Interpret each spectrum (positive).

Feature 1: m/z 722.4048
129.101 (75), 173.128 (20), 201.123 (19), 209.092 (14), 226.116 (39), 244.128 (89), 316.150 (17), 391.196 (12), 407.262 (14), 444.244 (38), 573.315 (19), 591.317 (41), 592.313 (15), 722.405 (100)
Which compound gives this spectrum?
Ion C34H56N7O10+, likely [M+H]+ of C34H55N7O10; structure open. Estimated probability 0.97. Retention 3.4 min.
Annotated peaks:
- 129.101 C6H13N2O+
- 173.128 C8H17N2O2+
- 201.123 C9H17N2O3+
- 209.092 C10H13N2O3+
- 226.116 C10H16N3O3+
- 592.313 C30H46N3O9+
- 722.405 precursor

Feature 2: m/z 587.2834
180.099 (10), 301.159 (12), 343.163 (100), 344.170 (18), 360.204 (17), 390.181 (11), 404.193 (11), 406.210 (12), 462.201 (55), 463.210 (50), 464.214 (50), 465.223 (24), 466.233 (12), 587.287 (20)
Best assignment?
Ion C33H39N4O6+, likely [M+H]+ of C33H38N4O6; structure open. Estimated probability 0.94. Retention 4.7 min.
Annotated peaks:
- 180.099 C10H14NO2+
- 301.159 C13H23N3O5+•
- 343.163 C19H23N2O4+
- 344.170 C19H24N2O4+•
- 360.204 C23H26N3O+
- 390.181 C28H24NO+
- 404.193 C24H26N3O3+
- 406.210 C24H28N3O3+
- 464.214 C26H30N3O5+
- 466.233 C31H32NO3+
- 587.287 precursor
Structure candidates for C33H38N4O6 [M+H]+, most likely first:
- C=CC1=C(C)C(Cc2[nH]c(C=c3[nH]c(=CC4=NC(=O)C(C)C4=CC)c(C)c3CCC(=O)O)c(CCC(=O)O)c2C)NC1=O: 0.30
- other: 0.70

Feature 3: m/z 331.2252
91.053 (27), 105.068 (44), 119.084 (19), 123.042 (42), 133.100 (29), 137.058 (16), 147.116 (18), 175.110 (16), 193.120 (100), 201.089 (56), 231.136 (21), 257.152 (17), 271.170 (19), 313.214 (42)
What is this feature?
Ion formula C21H31O3+; adduct and structure open. Estimated probability 1.00. Retention 6.6 min.
Annotated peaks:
- 91.053 C7H7+
- 105.068 C8H9+
- 119.084 C9H11+
- 123.042 C7H7O2+
- 133.100 C10H13+
- 137.058 C8H9O2+
- 147.116 C11H15+
- 175.110 C12H15O+
- 193.120 C12H17O2+
- 201.089 C13H13O2+
- 231.136 C15H19O2+
- 257.152 C17H21O2+ (C4H10O lost)
- 313.214 C21H29O2+ (H2O lost)

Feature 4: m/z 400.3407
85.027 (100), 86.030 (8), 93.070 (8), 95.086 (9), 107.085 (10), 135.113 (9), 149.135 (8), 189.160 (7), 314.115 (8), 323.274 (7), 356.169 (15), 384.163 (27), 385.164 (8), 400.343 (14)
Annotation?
Ion formula C23H46NO4+; adduct and structure open. Estimated probability 0.99. Retention 6.8 min.
Annotated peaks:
- 85.027 C4H5O2+
- 107.085 C8H11+

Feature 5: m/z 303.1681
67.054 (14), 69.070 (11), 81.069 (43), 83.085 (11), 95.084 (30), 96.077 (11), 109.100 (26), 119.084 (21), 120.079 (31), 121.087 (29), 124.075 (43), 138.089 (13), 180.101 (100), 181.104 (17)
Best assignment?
Ion formula C17H23N2O3+; adduct and structure open. Estimated probability 0.99. Retention 5.4 min.
Annotated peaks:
- 67.054 C5H7+
- 69.070 C5H9+
- 81.069 C6H9+
- 83.085 C6H11+
- 95.084 C7H11+
- 109.100 C8H13+
- 119.084 C9H11+
- 120.079 C8H10N+
- 121.087 C8H11N+•
- 124.075 C7H10NO+
- 180.101 C10H14NO2+

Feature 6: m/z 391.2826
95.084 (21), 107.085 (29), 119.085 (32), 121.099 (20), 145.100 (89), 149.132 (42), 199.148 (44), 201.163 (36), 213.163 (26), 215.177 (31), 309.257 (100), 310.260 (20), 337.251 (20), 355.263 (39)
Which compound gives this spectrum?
C24H38O4, seen as [M+H]+. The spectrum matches 12-Ketolithocholic acid, CC(CCC(=O)O)C1CCC2C3CCC4CC(O)CCC4(C)C3CC(=O)C12C (MSI level 2). Retention 5.7 min.
Annotated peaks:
- 95.084 C7H11+
- 107.085 C8H11+
- 119.085 C9H11+
- 121.099 C9H13+
- 145.100 C11H13+
- 149.132 C11H17+
- 201.163 C15H21+
- 213.163 C16H21+
- 215.177 C16H23+
- 309.257 C23H33+ (CH6O4 lost)
- 337.251 C24H33O+ (3 H2O lost)

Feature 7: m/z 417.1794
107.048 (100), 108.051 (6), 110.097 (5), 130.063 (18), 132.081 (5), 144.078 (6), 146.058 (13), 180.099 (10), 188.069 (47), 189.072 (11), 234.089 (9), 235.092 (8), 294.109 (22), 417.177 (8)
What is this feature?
Ion C25H25N2O4+, likely [M+H]+ of C25H24N2O4; structure open. Estimated probability 0.95. Retention 3.9 min.
Annotated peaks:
- 107.048 C7H7O+
- 130.063 C9H8N+
- 146.058 C9H8NO+
- 180.099 C10H14NO2+
- 188.069 C11H10NO2+
- 234.089 C16H12NO+
- 294.109 C18H16NO3+
- 417.177 precursor

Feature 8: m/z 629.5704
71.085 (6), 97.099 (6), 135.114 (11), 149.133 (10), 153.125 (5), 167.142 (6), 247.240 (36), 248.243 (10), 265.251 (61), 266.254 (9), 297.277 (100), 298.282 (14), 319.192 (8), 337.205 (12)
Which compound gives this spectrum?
Ion formula C38H77O6+; adduct and structure open. Estimated probability 0.99. Retention 8.1 min.
Annotated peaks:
- 71.085 C5H11+
- 97.099 C7H13+
- 167.142 C11H19O+
- 247.240 C18H31+
- 265.251 C18H33O+
- 297.277 C19H37O2+

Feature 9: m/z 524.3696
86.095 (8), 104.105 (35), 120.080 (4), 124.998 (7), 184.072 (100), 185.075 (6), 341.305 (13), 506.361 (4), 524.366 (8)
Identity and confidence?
LPC 18:0, C26H54NO7P, [M+H]+; lysophosphatidylcholine by its class-specific fragments. Retention 7.1 min.
Annotated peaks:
- 86.095 C5H12N+
- 104.105 C5H14NO+
- 124.998 C2H6O4P+
- 184.072 C5H15NO4P+
- 341.305 C24H39N+•
- 524.366 precursor

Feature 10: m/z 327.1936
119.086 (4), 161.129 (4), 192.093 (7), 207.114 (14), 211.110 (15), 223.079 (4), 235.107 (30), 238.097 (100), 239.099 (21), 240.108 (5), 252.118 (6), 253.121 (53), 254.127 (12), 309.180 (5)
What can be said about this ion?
Ion formula C21H27O3+; adduct and structure open. Estimated probability 0.98. Retention 6.1 min.
Annotated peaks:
- 207.114 C16H15+
- 211.110 C15H15O+
- 238.097 C16H14O2+•
- 253.121 C17H17O2+ (C4H10O lost)
- 254.127 C17H18O2+•
Structure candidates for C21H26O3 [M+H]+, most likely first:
- 3-(1-hydroxypentyl)-6,6,9-trimethylbenzo[c]chromen-1-ol, CCCCC(O)c1cc(O)c2c(c1)OC(C)(C)c1ccc(C)cc1-2: 0.08
- 11-Hydroxycannabinol, CCCCCc1cc(O)c2c(c1)OC(C)(C)c1ccc(CO)cc1-2: 0.03
- other: 0.89

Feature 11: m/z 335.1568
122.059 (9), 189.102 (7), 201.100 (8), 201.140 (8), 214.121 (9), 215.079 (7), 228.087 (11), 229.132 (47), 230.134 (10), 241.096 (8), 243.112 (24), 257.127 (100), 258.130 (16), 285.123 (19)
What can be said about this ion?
Ion C17H23N2O5+, likely [M+H]+ of C17H22N2O5; structure open. Estimated probability 0.90. Retention 3.9 min.
Annotated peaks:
- 122.059 C7H8NO+
- 201.100 C12H13N2O+
- 214.121 C14H16NO+
- 215.079 C12H11N2O2+
- 228.087 C13H12N2O2+•
- 229.132 C14H17N2O+
- 241.096 C14H13N2O2+ (C3H10O3 lost)
- 243.112 C14H15N2O2+ (C3H8O3 lost)
- 257.127 C15H17N2O2+ (C2H6O3 lost)

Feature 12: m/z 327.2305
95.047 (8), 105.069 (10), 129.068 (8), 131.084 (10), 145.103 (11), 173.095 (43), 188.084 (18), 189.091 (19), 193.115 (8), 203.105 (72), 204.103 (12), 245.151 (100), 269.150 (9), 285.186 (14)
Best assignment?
Ion formula C22H31O2+; adduct and structure open. Estimated probability 0.98. Retention 5.6 min.
Annotated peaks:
- 95.047 C6H7O+
- 105.069 C8H9+
- 129.068 C10H9+
- 131.084 C10H11+
- 173.095 C12H13O+
- 203.105 C13H15O2+
- 245.151 C16H21O2+ (C6H10 lost)
- 269.150 C18H21O2+ (C4H10 lost)

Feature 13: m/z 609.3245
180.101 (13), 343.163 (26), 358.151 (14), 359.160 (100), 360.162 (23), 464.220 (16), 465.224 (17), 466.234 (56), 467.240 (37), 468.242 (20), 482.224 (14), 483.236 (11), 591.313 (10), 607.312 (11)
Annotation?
Ion C33H45N4O7+, likely [M+H]+ of C33H44N4O7; structure open. Estimated probability 0.95. Retention 4.1 min.
Annotated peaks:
- 180.101 C10H14NO2+
- 343.163 C19H23N2O4+
- 358.151 C22H20N3O2+
- 359.160 C24H23O3+
- 464.220 C31H30NO3+
- 465.224 C28H33O6+
- 466.234 C31H32NO3+
- 467.240 C28H35O6+
- 468.242 C26H34N3O5+
- 482.224 C26H32N3O6+
- 591.313 C33H43N4O6+ (H2O lost)

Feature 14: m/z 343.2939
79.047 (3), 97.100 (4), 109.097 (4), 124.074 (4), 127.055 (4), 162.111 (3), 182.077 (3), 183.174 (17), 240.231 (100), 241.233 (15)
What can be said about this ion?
Ion formula C19H39N2O3+; adduct and structure open. Estimated probability 1.00. Retention 5.2 min.
Annotated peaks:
- 183.174 C12H23O+
- 240.231 C15H30NO+

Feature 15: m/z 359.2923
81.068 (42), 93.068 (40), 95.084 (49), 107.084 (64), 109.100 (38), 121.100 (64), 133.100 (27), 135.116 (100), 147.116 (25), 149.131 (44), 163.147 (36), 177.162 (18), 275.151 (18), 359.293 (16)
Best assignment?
Ion formula C24H39O2+; adduct and structure open. Estimated probability 1.00. Retention 6.9 min.
Annotated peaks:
- 81.068 C6H9+
- 93.068 C7H9+
- 95.084 C7H11+
- 107.084 C8H11+
- 109.100 C8H13+
- 121.100 C9H13+
- 133.100 C10H13+
- 135.116 C10H15+
- 147.116 C11H15+
- 149.131 C11H17+
- 163.147 C12H19+
- 177.162 C13H21+
- 359.293 precursor

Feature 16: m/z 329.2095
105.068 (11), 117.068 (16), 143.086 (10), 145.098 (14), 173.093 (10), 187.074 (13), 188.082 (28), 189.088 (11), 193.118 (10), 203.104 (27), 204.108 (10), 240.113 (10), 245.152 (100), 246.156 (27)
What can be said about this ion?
Ion formula C21H29O3+; adduct and structure open. Estimated probability 0.96. Retention 5.6 min.
Annotated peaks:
- 105.068 C8H9+
- 117.068 C9H9+
- 187.074 C12H11O2+
- 188.082 C12H12O2+•
- 203.104 C13H15O2+
- 245.152 C16H21O2+ (C5H8O lost)
Structure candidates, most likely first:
- Cannabitriol, CCCCCc1cc(O)c2c(c1)OC(C)(C)C1=C2C(O)C(C)(O)CC1 as [M+H-H2O]+: 0.06
- CCCCc1cc(OC)c2c(c1)OC(C)(C)C1=C2C(=O)C(C)CC1 as [M+H]+: 0.05
- CCCCCc1cc(O)c2c(c1)OC(C)(C)C1CC=C(C=O)CC21 as [M+H]+: 0.05
- other: 0.84

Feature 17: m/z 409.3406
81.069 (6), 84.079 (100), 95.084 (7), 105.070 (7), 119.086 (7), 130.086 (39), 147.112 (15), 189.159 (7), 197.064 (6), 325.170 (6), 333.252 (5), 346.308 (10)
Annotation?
Tentative: FA 18:2 amide of lysine (C24H44N2O3, [M+H]+). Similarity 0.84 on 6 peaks. Retention 6.2 min.
Annotated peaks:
- 81.069 C6H9+
- 84.079 C5H10N+
- 95.084 C7H11+
- 105.070 C8H9+
- 130.086 C6H12NO2+
- 147.112 C6H15N2O2+
- 346.308 C23H40NO+ (CH5NO2 lost)

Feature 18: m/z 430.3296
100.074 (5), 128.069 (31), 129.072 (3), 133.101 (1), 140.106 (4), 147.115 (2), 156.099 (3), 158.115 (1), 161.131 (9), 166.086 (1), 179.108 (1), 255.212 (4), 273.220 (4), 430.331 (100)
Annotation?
Ion formula C27H44NO3+; adduct and structure open. Estimated probability 1.00. Retention 4.2 min.
Annotated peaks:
- 100.074 C5H10NO+
- 128.069 C6H10NO2+
- 133.101 C10H13+
- 140.106 C8H14NO+
- 147.115 C11H15+
- 156.099 C8H14NO2+
- 161.131 C12H17+
- 273.220 C19H29O+
- 430.331 precursor

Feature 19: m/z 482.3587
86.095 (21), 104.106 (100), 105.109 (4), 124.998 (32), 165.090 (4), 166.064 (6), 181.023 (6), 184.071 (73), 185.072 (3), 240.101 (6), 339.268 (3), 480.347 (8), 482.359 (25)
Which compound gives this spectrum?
Tentative: LPC O-16:0 (C24H52NO6P, [M+H]+). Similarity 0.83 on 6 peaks. Retention 6.7 min.
Annotated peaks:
- 86.095 C5H12N+
- 104.106 C5H14NO+
- 124.998 C2H6O4P+
- 184.071 C5H15NO4P+
- 482.359 precursor

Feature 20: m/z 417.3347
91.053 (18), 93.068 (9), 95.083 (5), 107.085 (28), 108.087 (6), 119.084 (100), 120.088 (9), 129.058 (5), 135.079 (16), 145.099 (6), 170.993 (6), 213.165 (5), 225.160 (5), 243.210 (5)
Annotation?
Ion formula C27H45O3+; adduct and structure open. Estimated probability 1.00. Retention 5.8 min.
Annotated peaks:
- 91.053 C7H7+
- 93.068 C7H9+
- 107.085 C8H11+
- 119.084 C9H11+
- 135.079 C9H11O+
- 145.099 C11H13+
- 225.160 C17H21+
- 243.210 C18H27+
Structure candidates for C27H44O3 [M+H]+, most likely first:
- Secalciferol, C=C1CCC(O)CC1=CC=C1CCCC2(C)C1CCC2C(C)CCC(O)C(C)(C)O: 0.36
- Tigogenin, CC1CCC2(OC1)OC1CC3C4CCC5CC(O)CCC5(C)C4CCC3(C)C1C2C: 0.15
- CC1=C(CCC(C)CO)OC2CC3C4CCC5CC(O)CCC5(C)C4CCC3(C)C12: 0.15
- CC1COC(C2OC3CC4C5CCC6CC(O)CCC6(C)C5CCC4(C)C3C2C)C1: 0.05
- other: 0.29

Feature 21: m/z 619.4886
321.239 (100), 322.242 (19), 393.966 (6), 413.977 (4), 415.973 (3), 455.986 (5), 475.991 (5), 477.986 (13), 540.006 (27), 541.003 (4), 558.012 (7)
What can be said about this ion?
Ion formula C36H68NaO6+; adduct and structure open. Estimated probability 0.90. Retention 7.3 min.

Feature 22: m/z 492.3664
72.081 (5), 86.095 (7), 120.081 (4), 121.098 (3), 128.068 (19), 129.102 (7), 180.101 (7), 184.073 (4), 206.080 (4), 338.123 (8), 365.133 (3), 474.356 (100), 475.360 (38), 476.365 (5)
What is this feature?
Best ion formula, uncertain: C29H50NO5+. Estimated probability 0.82. Retention 4.0 min.
Annotated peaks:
- 72.081 C4H10N+
- 86.095 C5H12N+
- 128.068 C6H10NO2+
- 180.101 C10H14NO2+
- 474.356 C29H48NO4+ (H2O lost)

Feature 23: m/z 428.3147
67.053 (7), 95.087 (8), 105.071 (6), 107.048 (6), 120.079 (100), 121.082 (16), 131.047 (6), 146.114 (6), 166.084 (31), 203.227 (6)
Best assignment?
FA 18:2 amide of phenylalanine, C27H41NO3, [M+H]+ (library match). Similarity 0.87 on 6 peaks. Retention 8.1 min.
Annotated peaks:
- 107.048 C7H7O+
- 120.079 C8H10N+
- 166.084 C9H12NO2+

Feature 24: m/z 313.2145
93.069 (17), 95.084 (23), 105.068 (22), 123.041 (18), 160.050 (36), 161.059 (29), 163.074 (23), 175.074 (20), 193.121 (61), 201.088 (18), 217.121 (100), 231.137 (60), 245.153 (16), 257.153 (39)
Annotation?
Ion formula C21H29O2+; adduct and structure open. Estimated probability 0.95. Retention 6.6 min.
Annotated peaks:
- 93.069 C7H9+
- 95.084 C7H11+
- 105.068 C8H9+
- 160.050 C10H8O2+•
- 161.059 C10H9O2+
- 163.074 C10H11O2+
- 175.074 C11H11O2+
- 193.121 C12H17O2+
- 201.088 C13H13O2+
- 217.121 C14H17O2+ (C7H12 lost)
- 231.137 C15H19O2+ (C6H10 lost)
- 245.153 C16H21O2+ (C5H8 lost)
- 257.153 C17H21O2+ (C4H8 lost)
Structure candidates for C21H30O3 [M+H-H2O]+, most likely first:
- 11-Hydroxy-THC, CCCCCc1cc(O)c2c(c1)OC(C)(C)C1CCC(CO)=CC21: 0.30
- 7-Hydroxycannabidiol, C=C(C)C1CCC(CO)=CC1c1c(O)cc(CCCCC)cc1O: 0.14
- Cannabielsoin, C=C(C)C1CCC(C)(O)C2Oc3cc(CCCCC)cc(O)c3C12: 0.12
- 6beta-hydroxycannabidiol, C=C(C)C1CC(O)C(C)=CC1c1c(O)cc(CCCCC)cc1O: 0.09
- CCCCCc1cc(O)c2c(c1)OC(C)(CC(O)C=C(C)C)C=C2: 0.06
- other: 0.29

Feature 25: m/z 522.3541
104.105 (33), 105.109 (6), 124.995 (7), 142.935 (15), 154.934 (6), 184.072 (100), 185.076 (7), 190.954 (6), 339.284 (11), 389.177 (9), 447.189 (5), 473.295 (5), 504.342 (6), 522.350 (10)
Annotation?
LPC 18:1, C26H52NO7P, [M+H]+; lysophosphatidylcholine by its class-specific fragments. Retention 6.7 min.
Annotated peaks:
- 104.105 C5H14NO+
- 184.072 C5H15NO4P+
- 339.284 C21H39O3+
- 473.295 C25H46O6P+ (CH7NO lost)
- 504.342 C26H51NO6P+ (H2O lost)
- 522.350 precursor

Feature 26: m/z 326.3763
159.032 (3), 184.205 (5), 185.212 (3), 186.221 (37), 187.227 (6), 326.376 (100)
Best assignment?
[M]+ of C22H48N: Didecyl-dimethylammonium, CCCCCCCCCC[N+](C)(C)CCCCCCCCCC, or an isomer much like it. Likely class: Organonitrogen compounds. Estimated probability 0.96. Retention 7.4 min.
Annotated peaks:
- 184.205 C12H26N+
- 186.221 C12H28N+
- 326.376 precursor
Structure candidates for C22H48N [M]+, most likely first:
- Didecyl-dimethylammonium, CCCCCCCCCC[N+](C)(C)CCCCCCCCCC: 0.96
- other: 0.04

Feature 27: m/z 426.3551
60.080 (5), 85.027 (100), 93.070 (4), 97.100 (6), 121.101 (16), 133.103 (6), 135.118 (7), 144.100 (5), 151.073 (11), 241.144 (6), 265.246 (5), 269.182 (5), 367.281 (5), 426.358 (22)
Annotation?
Lipid: CAR 18:1 (C25H47NO4, [M+H]+). Retention 7.0 min.
Annotated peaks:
- 60.080 C3H10N+
- 85.027 C4H5O2+
- 93.070 C7H9+
- 97.100 C7H13+
- 121.101 C9H13+
- 144.100 C7H14NO2+
- 151.073 C9H11O2+
- 367.281 C22H39O4+ (C3H9N lost)
- 426.358 precursor

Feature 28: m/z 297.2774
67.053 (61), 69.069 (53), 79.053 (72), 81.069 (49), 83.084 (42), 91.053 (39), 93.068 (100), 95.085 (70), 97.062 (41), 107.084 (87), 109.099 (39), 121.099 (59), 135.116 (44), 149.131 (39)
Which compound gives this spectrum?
Ion formula C19H37O2+; adduct and structure open. Estimated probability 1.00. Retention 8.1 min.
Annotated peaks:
- 67.053 C5H7+
- 69.069 C5H9+
- 79.053 C6H7+
- 81.069 C6H9+
- 83.084 C6H11+
- 91.053 C7H7+
- 93.068 C7H9+
- 95.085 C7H11+
- 107.084 C8H11+
- 121.099 C9H13+
- 135.116 C10H15+
- 149.131 C11H17+

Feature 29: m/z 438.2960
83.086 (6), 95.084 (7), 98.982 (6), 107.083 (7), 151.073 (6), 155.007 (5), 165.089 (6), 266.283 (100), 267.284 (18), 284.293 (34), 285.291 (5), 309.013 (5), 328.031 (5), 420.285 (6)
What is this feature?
Tentative: LPE O-16:1 (C21H44NO6P, [M+H]+). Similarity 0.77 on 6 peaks. Retention 6.6 min.
Annotated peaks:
- 83.086 C6H11+
- 95.084 C7H11+
- 266.283 C18H36N+
- 284.293 C18H38NO+
- 420.285 C21H43NO5P+ (H2O lost)

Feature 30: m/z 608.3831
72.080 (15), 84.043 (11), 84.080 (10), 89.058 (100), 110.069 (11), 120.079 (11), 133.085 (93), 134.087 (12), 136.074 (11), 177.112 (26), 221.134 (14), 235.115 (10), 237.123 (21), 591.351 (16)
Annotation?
Ion formula C26H58NO14+; adduct and structure open. Estimated probability 0.97. Retention 3.4 min.
Annotated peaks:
- 89.058 C4H9O2+
- 133.085 C6H13O3+
- 177.112 C11H15NO+•
- 235.115 C10H19O6+
- 591.351 C26H55O14+ (NH3 lost)

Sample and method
Organism or sample type: Homo sapiens
Mass spectrometer: maXis
Study design: Untargeted metabolomics of human fecal samples from people with inflammatory bowel disease (Crohn's disease, ulcerative colitis) and healthy people, to relate metabolite profiles to disease group and severity. Runs include extraction blanks, no-injection blanks and standard mixes.
Preparation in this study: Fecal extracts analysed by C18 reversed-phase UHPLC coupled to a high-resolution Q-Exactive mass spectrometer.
This injection: material: feces; clinical group: ulcerative colitis
Title: IBD Severity Part 2 Human Samples
Tags: Human, IBD, Fecal, Serum
